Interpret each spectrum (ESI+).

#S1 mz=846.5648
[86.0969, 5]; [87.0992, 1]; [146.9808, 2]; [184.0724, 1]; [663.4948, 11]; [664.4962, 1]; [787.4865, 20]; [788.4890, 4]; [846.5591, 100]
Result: [M+Na]+ of PC 38:5;O, C46H82NO9P. Confidence 0.96.
Peaks: 846.5591 precursor; 787.4865 C43H73NaO9P+ loss of C3H9N; 146.9808 C2H5NaO4P+; 86.0969 C5H12N+

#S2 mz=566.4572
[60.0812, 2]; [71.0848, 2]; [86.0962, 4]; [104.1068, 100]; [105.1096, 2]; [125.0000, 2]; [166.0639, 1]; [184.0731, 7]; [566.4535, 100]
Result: The ion is C30H65NO6P+. Confidence 1.00.
Peaks: 566.4535 precursor; 184.0731 C5H15NO4P+; 104.1068 C5H14NO+

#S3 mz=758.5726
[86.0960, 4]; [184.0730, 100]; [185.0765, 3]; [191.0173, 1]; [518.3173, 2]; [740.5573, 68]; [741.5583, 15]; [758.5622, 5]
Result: Lipid: PC 34:2 (C42H80NO8P, [M+H]+). Sum composition; the individual chains are not resolved.
Peaks: 758.5622 precursor; 740.5573 C42H79NO7P+ loss of H2O; 184.0730 C5H15NO4P+; 86.0960 C5H12N+

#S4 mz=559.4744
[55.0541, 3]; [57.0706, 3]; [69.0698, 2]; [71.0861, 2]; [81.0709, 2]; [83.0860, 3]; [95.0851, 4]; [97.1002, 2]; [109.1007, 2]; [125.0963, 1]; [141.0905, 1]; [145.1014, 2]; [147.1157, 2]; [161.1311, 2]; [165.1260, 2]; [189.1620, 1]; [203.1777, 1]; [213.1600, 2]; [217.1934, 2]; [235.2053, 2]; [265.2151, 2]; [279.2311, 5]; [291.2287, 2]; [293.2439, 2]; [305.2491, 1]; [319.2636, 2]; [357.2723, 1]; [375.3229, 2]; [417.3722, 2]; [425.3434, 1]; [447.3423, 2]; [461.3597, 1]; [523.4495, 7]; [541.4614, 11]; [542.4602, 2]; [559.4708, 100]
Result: Ion formula probably C36H63O4+. Confidence 0.56.
Peaks: 559.4708 precursor; 541.4614 C36H61O3+ loss of H2O; 523.4495 C36H59O2+ loss of 2 H2O; 461.3597 C29H49O4+ loss of C7H14; 447.3423 C28H47O4+; 417.3722 C28H49O2+; 375.3229 C25H43O2+; 319.2636 C21H35O2+; 305.2491 C20H33O2+; 291.2287 C19H31O2+; 279.2311 C18H31O2+; 265.2151 C17H29O2+; 235.2053 C16H27O+; 217.1934 C16H25+; 203.1777 C15H23+; 189.1620 C14H21+; 165.1260 C11H17O+; 161.1311 C12H17+; 147.1157 C11H15+; 145.1014 C11H13+; 141.0905 C8H13O2+; 125.0963 C8H13O+; 109.1007 C8H13+; 97.1002 C7H13+; 95.0851 C7H11+; 83.0860 C6H11+; 81.0709 C6H9+; 71.0861 C5H11+; 69.0698 C5H9+; 57.0706 C4H9+; 55.0541 C4H7+

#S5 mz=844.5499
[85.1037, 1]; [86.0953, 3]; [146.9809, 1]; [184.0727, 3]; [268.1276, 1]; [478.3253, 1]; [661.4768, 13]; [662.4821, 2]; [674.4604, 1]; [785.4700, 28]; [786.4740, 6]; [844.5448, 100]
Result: [M+Na]+ of PC 38:6;O, C46H80NO9P. Confidence 0.94.
Peaks: 844.5448 precursor; 785.4700 C43H71NaO9P+ loss of C3H9N; 146.9809 C2H5NaO4P+; 86.0953 C5H12N+

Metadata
Organism or sample type: Homo sapiens
Acquired on: 6545 Q-TOF LC/MS
Dose: 25 uL injection
Dataset: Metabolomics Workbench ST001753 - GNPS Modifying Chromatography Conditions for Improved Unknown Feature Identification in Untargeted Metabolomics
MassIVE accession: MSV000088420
